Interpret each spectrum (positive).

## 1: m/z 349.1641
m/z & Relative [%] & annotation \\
349.1638 & 100 & precursor \\
331.1913 & 22 &  \\
331.1543 & 39 & C19H23O5+ loss of H2O \\
313.1435 & 20 & C19H21O4+ loss of 2 H2O \\
303.1596 & 23 & C18H23O4+ loss of CH2O2 \\
289.1443 & 19 & C17H21O4+ loss of C2H4O2 \\
285.1490 & 27 & C18H21O3+ loss of CH2O2 + H2O \\
271.1333 & 21 & C17H19O3+ loss of C2H6O3 \\
257.1541 & 16 & C17H21O2+ loss of C2H4O4 \\
243.1379 & 20 & C16H19O2+ \\
229.1224 & 17 & C15H17O2+ \\
225.1276 & 15 & C16H17O+ \\
173.0962 & 15 &  \\
135.0806 & 15 &  \\
Annotation: Composition C19H25O6+; not identified further. tR 373 s.

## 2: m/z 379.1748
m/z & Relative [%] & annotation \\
379.1729 & 100 & precursor \\
361.1642 & 43 & C20H25O6+ loss of H2O \\
347.1489 & 16 & C19H23O6+ loss of CH4O \\
343.1535 & 25 & C20H23O5+ loss of 2 H2O \\
333.1695 & 22 & C19H25O5+ loss of CH2O2 \\
315.1590 & 24 & C19H23O4+ loss of CH2O2 + H2O \\
301.1433 & 24 & C18H21O4+ loss of C2H6O3 \\
283.1328 & 20 & C18H19O3+ loss of C2H8O4 \\
273.1483 & 16 & C17H21O3+ \\
255.1377 & 21 & C17H19O2+ \\
135.0806 & 16 &  \\
123.0806 & 16 &  \\
109.0652 & 17 & C7H9O+ \\
107.0859 & 16 & C8H11+ \\
Annotation: Composition C20H27O7+; not identified further. tR 372 s.

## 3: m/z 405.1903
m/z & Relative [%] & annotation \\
405.1908 & 100 & precursor \\
387.1805 & 35 & C22H27O6+ loss of H2O \\
387.1418 & 12 &  \\
369.1699 & 17 & C22H25O5+ loss of 2 H2O \\
359.1855 & 17 & C21H27O5+ loss of CH2O2 \\
341.1750 & 15 & C21H25O4+ loss of CH2O2 + H2O \\
341.1379 & 12 & C20H21O5+ loss of C2H8O2 \\
327.1594 & 15 & C20H23O4+ loss of C2H6O3 \\
161.0960 & 13 &  \\
151.0752 & 12 & C9H11O2+ \\
123.0807 & 14 &  \\
119.0857 & 12 & C9H11+ \\
109.0652 & 14 & C7H9O+ \\
107.0859 & 12 & C8H11+ \\
Annotation: Composition C22H29O7+; not identified further. tR 364 s.

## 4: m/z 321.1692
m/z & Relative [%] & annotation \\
321.1688 & 100 & precursor \\
303.1591 & 44 & C18H23O4+ loss of H2O \\
303.1229 & 24 &  \\
285.1486 & 22 & C18H21O3+ loss of 2 H2O \\
275.1643 & 23 & C17H23O3+ loss of CH2O2 \\
261.1489 & 20 & C16H21O3+ loss of C2H4O2 \\
257.1537 & 25 & C17H21O2+ loss of CH2O2 + H2O \\
243.1382 & 23 & C16H19O2+ loss of C2H6O3 \\
229.1221 & 17 & C15H17O2+ loss of C3H8O3 \\
215.1069 & 21 & C14H15O2+ \\
201.0909 & 17 & C13H13O2+ \\
187.1118 & 20 &  \\
173.0960 & 18 &  \\
145.1012 & 16 &  \\
Annotation: Composition C18H25O5+; not identified further. tR 370 s.

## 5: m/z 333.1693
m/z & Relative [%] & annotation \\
333.1706 & 100 & precursor \\
315.1593 & 53 & C19H23O4+ loss of H2O \\
315.1231 & 28 &  \\
297.1488 & 19 & C19H21O3+ loss of 2 H2O \\
287.1642 & 27 & C18H23O3+ loss of CH2O2 \\
287.1286 & 20 & C17H19O4+ loss of C2H6O \\
273.1489 & 20 & C17H21O3+ loss of C2H4O2 \\
269.1537 & 24 & C18H21O2+ loss of CH2O2 + H2O \\
255.1384 & 21 & C17H19O2+ loss of C2H6O3 \\
241.1218 & 17 & C16H17O2+ loss of C3H8O3 \\
227.1425 & 16 & C16H19O+ \\
227.1067 & 18 & C15H15O2+ \\
213.1271 & 20 & C15H17O+ \\
135.0806 & 16 &  \\
Annotation: Composition C19H25O5+; not identified further. tR 354 s.

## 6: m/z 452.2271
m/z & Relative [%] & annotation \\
435.2144 & 46 &  \\
435.1527 & 58 &  \\
417.1912 & 100 & C23H29O7+ loss of H2O + NH3 \\
417.1512 & 69 &  \\
399.1805 & 65 & C23H27O6+ loss of 2 H2O + NH3 \\
399.1410 & 29 &  \\
389.1970 & 36 & C22H29O6+ loss of CH5NO2 \\
389.1581 & 36 &  \\
371.1855 & 55 & C22H27O5+ loss of CH7NO3 \\
371.1476 & 30 &  \\
357.1703 & 30 & C21H25O5+ loss of C2H9NO3 \\
353.1745 & 30 & C22H25O4+ loss of CH9NO4 \\
339.1590 & 33 & C21H23O4+ \\
109.0650 & 29 & C7H9O+ \\
Annotation: Likely formula C23H30O8 ([M+NH4]+, ion C23H34NO8+). tR 371 s.

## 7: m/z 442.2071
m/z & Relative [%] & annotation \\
425.1870 & 35 &  \\
407.1691 & 100 & C21H27O8+ loss of H2O + NH3 \\
393.1548 & 30 & C20H25O8+ loss of CH7NO \\
389.1971 & 29 &  \\
389.1586 & 60 & C21H25O7+ loss of 2 H2O + NH3 \\
379.1774 & 25 &  \\
375.1435 & 32 & C20H23O7+ loss of CH9NO2 \\
361.1642 & 48 & C20H25O6+ loss of CH7NO3 \\
347.1487 & 33 & C19H23O6+ loss of C2H9NO3 \\
343.1538 & 29 & C20H23O5+ loss of CH9NO4 \\
329.1380 & 34 & C19H21O5+ \\
301.1431 & 23 & C18H21O4+ \\
135.0802 & 24 &  \\
123.0806 & 23 &  \\
Annotation: Likely formula C21H28O9 ([M+NH4]+, ion C21H32NO9+). tR 353 s.

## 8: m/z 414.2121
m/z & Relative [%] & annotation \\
397.1906 & 33 &  \\
379.1754 & 100 & C20H27O7+ loss of H2O + NH3 \\
379.1366 & 33 &  \\
365.1595 & 40 & C19H25O7+ loss of CH7NO \\
361.1642 & 63 & C20H25O6+ loss of 2 H2O + NH3 \\
351.1805 & 27 & C19H27O6+ loss of CH5NO2 \\
347.1490 & 42 & C19H23O6+ loss of CH9NO2 \\
333.1697 & 44 & C19H25O5+ loss of CH7NO3 \\
329.1383 & 24 & C19H21O5+ loss of CH11NO3 \\
319.1541 & 39 & C18H23O5+ loss of C2H9NO3 \\
315.1590 & 29 & C19H23O4+ loss of CH9NO4 \\
301.1434 & 38 & C18H21O4+ \\
287.1280 & 24 & C17H19O4+ \\
273.1485 & 27 & C17H21O3+ \\
Annotation: Likely formula C20H28O8 ([M+NH4]+, ion C20H32NO8+). tR 376 s.

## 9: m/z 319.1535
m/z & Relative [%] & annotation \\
319.1532 & 100 & precursor \\
301.1798 & 16 &  \\
301.1435 & 37 & C18H21O4+ loss of H2O \\
301.1080 & 13 &  \\
283.1330 & 13 & C18H19O3+ loss of 2 H2O \\
273.1486 & 27 & C17H21O3+ loss of CH2O2 \\
259.1329 & 23 & C16H19O3+ loss of C2H4O2 \\
255.1381 & 21 & C17H19O2+ loss of CH2O2 + H2O \\
241.1221 & 16 & C16H17O2+ loss of C2H6O3 \\
231.1371 & 12 & C15H19O2+ loss of C3H4O3 \\
227.1427 & 15 & C16H19O+ loss of C2H4O4 \\
213.1272 & 18 & C15H17O+ \\
199.1118 & 12 & C14H15O+ \\
135.0804 & 13 &  \\
Annotation: Composition C18H23O5+; not identified further. tR 370 s.

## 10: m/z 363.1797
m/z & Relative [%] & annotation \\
363.1799 & 100 & precursor \\
345.1699 & 50 & C20H25O5+ loss of H2O \\
345.1326 & 18 &  \\
327.1591 & 24 & C20H23O4+ loss of 2 H2O \\
317.1752 & 24 & C19H25O4+ loss of CH2O2 \\
303.1593 & 15 & C18H23O4+ loss of C2H4O2 \\
299.1644 & 32 & C19H23O3+ loss of CH2O2 + H2O \\
285.1486 & 23 & C18H21O3+ loss of C2H6O3 \\
271.1696 & 15 & C18H23O2+ loss of C2H4O4 \\
271.1333 & 16 & C17H19O3+ loss of C3H8O3 \\
267.1382 & 15 & C18H19O2+ loss of C2H8O4 \\
257.1537 & 17 & C17H21O2+ \\
243.1377 & 16 & C16H19O2+ \\
119.0858 & 16 & C9H11+ \\
Annotation: Composition C20H27O6+; not identified further. tR 379 s.

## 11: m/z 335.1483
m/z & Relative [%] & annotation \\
335.1476 & 100 & precursor \\
317.1750 & 36 &  \\
317.1384 & 39 & C18H21O5+ loss of H2O \\
299.1643 & 27 &  \\
289.1436 & 25 & C17H21O4+ loss of CH2O2 \\
275.1281 & 21 & C16H19O4+ loss of C2H4O2 \\
271.1691 & 16 &  \\
271.1331 & 23 & C17H19O3+ loss of CH2O2 + H2O \\
257.1535 & 15 & C17H21O2+ loss of CH2O4 \\
257.1176 & 21 & C16H17O3+ loss of C2H6O3 \\
243.1375 & 17 & C16H19O2+ loss of C2H4O4 \\
229.1219 & 23 & C15H17O2+ \\
215.1064 & 19 & C14H15O2+ \\
187.1116 & 18 &  \\
Annotation: Composition C18H23O6+; not identified further. tR 367 s.

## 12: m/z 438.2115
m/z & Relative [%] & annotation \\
421.1864 & 55 & C22H29O8+ loss of NH3 \\
421.1458 & 33 &  \\
403.1755 & 100 & C22H27O7+ loss of H2O + NH3 \\
403.1359 & 29 &  \\
389.1622 & 21 &  \\
385.1646 & 49 & C22H25O6+ loss of 2 H2O + NH3 \\
375.1813 & 36 & C21H27O6+ loss of CH5NO2 \\
375.1426 & 22 &  \\
357.1700 & 47 & C21H25O5+ loss of CH7NO3 \\
343.1542 & 29 & C20H23O5+ loss of C2H9NO3 \\
339.1591 & 27 & C21H23O4+ loss of CH9NO4 \\
325.1436 & 23 & C20H21O4+ \\
311.1643 & 21 & C20H23O3+ \\
297.1488 & 21 & C19H21O3+ \\
Annotation: Likely formula C22H28O8 ([M+NH4]+, ion C22H32NO8+). tR 359 s.

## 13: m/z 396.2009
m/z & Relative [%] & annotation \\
379.1754 & 67 & C20H27O7+ loss of NH3 \\
379.1367 & 33 &  \\
361.1642 & 100 & C20H25O6+ loss of H2O + NH3 \\
361.1267 & 29 &  \\
343.1539 & 50 & C20H23O5+ loss of 2 H2O + NH3 \\
333.1697 & 39 & C19H25O5+ loss of CH5NO2 \\
333.1328 & 24 & C18H21O6+ loss of C2H9NO \\
315.1590 & 47 & C19H23O4+ loss of CH7NO3 \\
301.1433 & 31 & C18H21O4+ loss of C2H9NO3 \\
297.1485 & 25 & C19H21O3+ loss of CH9NO4 \\
287.1642 & 21 & C18H23O3+ \\
283.1327 & 20 & C18H19O3+ \\
273.1483 & 19 & C17H21O3+ \\
255.1379 & 23 & C17H19O2+ \\
Annotation: Likely formula C20H26O7 ([M+NH4]+, ion C20H30NO7+). tR 355 s.

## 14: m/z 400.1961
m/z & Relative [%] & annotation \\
383.1698 & 45 & C19H27O8+ loss of NH3 \\
365.1971 & 41 &  \\
365.1594 & 100 & C19H25O7+ loss of H2O + NH3 \\
351.1440 & 46 & C18H23O7+ loss of CH7NO \\
347.1858 & 45 &  \\
347.1489 & 48 & C19H23O6+ loss of 2 H2O + NH3 \\
337.1645 & 39 & C18H25O6+ loss of CH5NO2 \\
333.1337 & 33 & C18H21O6+ loss of CH9NO2 \\
319.1542 & 46 & C18H23O5+ loss of CH7NO3 \\
305.1385 & 43 & C17H21O5+ loss of C2H9NO3 \\
301.1435 & 26 & C18H21O4+ loss of CH9NO4 \\
287.1281 & 30 & C17H19O4+ \\
259.1327 & 29 & C16H19O3+ \\
217.1221 & 24 & C14H17O2+ \\
Annotation: Likely formula C19H26O8 ([M+NH4]+, ion C19H30NO8+). tR 372 s.

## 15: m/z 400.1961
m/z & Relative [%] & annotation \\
383.1699 & 39 & C19H27O8+ loss of NH3 \\
365.1973 & 29 &  \\
365.1595 & 100 & C19H25O7+ loss of H2O + NH3 \\
351.1439 & 33 & C18H23O7+ loss of CH7NO \\
347.1860 & 36 &  \\
347.1488 & 57 & C19H23O6+ loss of 2 H2O + NH3 \\
337.1645 & 33 & C18H25O6+ loss of CH5NO2 \\
333.1335 & 30 & C18H21O6+ loss of CH9NO2 \\
319.1543 & 46 & C18H23O5+ loss of CH7NO3 \\
305.1384 & 33 & C17H21O5+ loss of C2H9NO3 \\
301.1436 & 26 & C18H21O4+ loss of CH9NO4 \\
287.1281 & 30 & C17H19O4+ \\
259.1326 & 26 & C16H19O3+ \\
245.1168 & 26 &  \\
Annotation: Likely formula C19H26O8 ([M+NH4]+, ion C19H30NO8+). tR 340 s.

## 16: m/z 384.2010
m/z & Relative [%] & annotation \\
367.1751 & 50 & C19H27O7+ loss of NH3 \\
367.1376 & 46 &  \\
349.1645 & 100 & C19H25O6+ loss of H2O + NH3 \\
349.1270 & 53 &  \\
331.1536 & 65 & C19H23O5+ loss of 2 H2O + NH3 \\
321.1695 & 39 & C18H25O5+ loss of CH5NO2 \\
321.1327 & 31 & C17H21O6+ loss of C2H9NO \\
303.1588 & 53 & C18H23O4+ loss of CH7NO3 \\
303.1223 & 26 & C17H19O5+ loss of C2H11NO2 \\
289.1432 & 36 & C17H21O4+ loss of C2H9NO3 \\
285.1482 & 34 & C18H21O3+ loss of CH9NO4 \\
271.1326 & 30 & C17H19O3+ \\
243.1377 & 27 & C16H19O2+ \\
229.1224 & 28 &  \\
Annotation: Likely formula C19H26O7 ([M+NH4]+, ion C19H30NO7+). tR 345 s.

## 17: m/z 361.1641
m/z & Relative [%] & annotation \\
361.1633 & 100 & precursor \\
343.1910 & 16 &  \\
343.1539 & 34 & C20H23O5+ loss of H2O \\
343.1172 & 11 &  \\
325.1433 & 12 & C20H21O4+ loss of 2 H2O \\
315.1589 & 18 & C19H23O4+ loss of CH2O2 \\
301.1436 & 15 & C18H21O4+ loss of C2H4O2 \\
297.1483 & 17 & C19H21O3+ loss of CH2O2 + H2O \\
283.1328 & 13 & C18H19O3+ loss of C2H6O3 \\
255.1379 & 16 & C17H19O2+ \\
241.1220 & 11 & C16H17O2+ \\
237.1275 & 11 & C17H17O+ \\
135.0804 & 11 &  \\
123.0806 & 10 &  \\
Annotation: Composition C20H25O6+; not identified further. tR 367 s.

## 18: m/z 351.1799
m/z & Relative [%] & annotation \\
351.1792 & 100 & precursor \\
333.1693 & 54 & C19H25O5+ loss of H2O \\
333.1324 & 34 &  \\
315.1589 & 35 & C19H23O4+ loss of 2 H2O \\
305.1749 & 25 & C18H25O4+ loss of CH2O2 \\
287.1640 & 33 & C18H23O3+ loss of CH2O2 + H2O \\
273.1482 & 31 & C17H21O3+ loss of C2H6O3 \\
273.1123 & 24 & C16H17O4+ loss of C3H10O2 \\
259.1329 & 27 & C16H19O3+ loss of C3H8O3 \\
245.1170 & 23 & C15H17O3+ \\
213.1272 & 25 & C15H17O+ \\
171.1168 & 23 & C13H15+ \\
135.0804 & 23 &  \\
123.0807 & 23 &  \\
Annotation: Composition C19H27O6+; not identified further. tR 378 s.

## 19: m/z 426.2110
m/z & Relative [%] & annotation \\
409.1861 & 44 & C21H29O8+ loss of NH3 \\
409.1473 & 41 &  \\
391.1750 & 100 & C21H27O7+ loss of H2O + NH3 \\
391.1362 & 47 &  \\
377.1598 & 29 & C20H25O7+ loss of CH7NO \\
373.1641 & 71 & C21H25O6+ loss of 2 H2O + NH3 \\
363.1807 & 37 & C20H27O6+ loss of CH5NO2 \\
363.1425 & 33 &  \\
359.1487 & 29 & C20H23O6+ loss of CH9NO2 \\
345.1698 & 47 & C20H25O5+ loss of CH7NO3 \\
331.1539 & 35 & C19H23O5+ loss of C2H9NO3 \\
327.1586 & 34 & C20H23O4+ loss of CH9NO4 \\
313.1432 & 27 & C19H21O4+ \\
285.1486 & 29 & C18H21O3+ \\
Annotation: Likely formula C21H28O8 ([M+NH4]+, ion C21H32NO8+). tR 358 s.

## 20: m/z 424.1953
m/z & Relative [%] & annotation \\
424.1989 & 28 & precursor \\
407.1698 & 78 & C21H27O8+ loss of NH3 \\
389.1976 & 36 &  \\
389.1591 & 100 & C21H25O7+ loss of H2O + NH3 \\
371.1865 & 28 &  \\
371.1480 & 50 & C21H23O6+ loss of 2 H2O + NH3 \\
361.1641 & 43 & C20H25O6+ loss of CH5NO2 \\
347.1485 & 24 & C19H23O6+ loss of C2H7NO2 \\
343.1537 & 48 & C20H23O5+ loss of CH7NO3 \\
329.1382 & 33 & C19H21O5+ loss of C2H9NO3 \\
325.1433 & 24 & C20H21O4+ loss of CH9NO4 \\
301.1432 & 23 & C18H21O4+ \\
297.1482 & 25 & C19H21O3+ \\
283.1328 & 23 & C18H19O3+ \\
Annotation: Likely formula C21H26O8 ([M+NH4]+, ion C21H30NO8+). tR 343 s.

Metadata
Source given for the study: environmental samples
Acquired on: Q Exactive
Preparation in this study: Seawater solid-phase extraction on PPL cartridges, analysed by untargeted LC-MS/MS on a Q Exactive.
Material: coastal sea water DOM
Extract: PPL solid-phase extraction
Data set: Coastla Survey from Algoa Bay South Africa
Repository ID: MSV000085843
